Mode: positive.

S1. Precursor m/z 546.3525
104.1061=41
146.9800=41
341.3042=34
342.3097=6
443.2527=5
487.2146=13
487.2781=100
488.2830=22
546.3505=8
LPC 18:0, C26H54NO7P, [M+Na]+ (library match). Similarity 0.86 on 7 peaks. RT 6.4 min.
Peaks: 546.3505: C26H54NNaO7P+ precursor; 487.2781: C23H45NaO7P+ (loss of C3H9N); 443.2527: C21H41NaO6P+; 341.3042: C21H41O3+; 146.9800: C2H5NaO4P+; 104.1061: C5H14NO+

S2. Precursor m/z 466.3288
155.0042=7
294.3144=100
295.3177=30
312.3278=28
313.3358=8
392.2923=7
C23H49NO6P+; most likely C23H48NO6P as [M+H]+. No structure assigned. Estimated probability 0.96. RT 6.5 min.
Peaks: 392.2923: C20H43NO4P+ (loss of C3H6O2); 312.3278: C20H42NO+; 294.3144: C20H40N+
Ranked candidates for C23H48NO6P [M+H]+: CCCCCCCCC=CCCCCCCCCNCCOP(=O)(O)OCC(O)CO (in silico) 0.09; other 0.91

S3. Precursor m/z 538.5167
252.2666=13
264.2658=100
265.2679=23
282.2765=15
Level 3: Cer 18:1;O2/16:0 | C34H67NO3 | [M+H]+. RT 9.4 min.
Peaks: 282.2765: C18H36NO+; 264.2658: C18H34N+; 252.2666: C17H34N+

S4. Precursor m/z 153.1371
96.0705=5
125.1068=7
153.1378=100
Ion formula C9H17N2+; adduct and structure open. Estimated probability 0.99. RT 10.2 min.
Peaks: 153.1378: C9H17N2+ precursor; 125.1068: C7H13N2+ (loss of C2H4)

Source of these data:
Source given for the study: animalia
Mass spectrometer: maXis
Preparation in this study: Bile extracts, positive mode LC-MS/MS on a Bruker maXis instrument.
Method: positive mode LC-MS/MS, maXis
Material: bile
Data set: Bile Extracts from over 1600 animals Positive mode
Tags: Bile Acids, Animals, Bile Salts
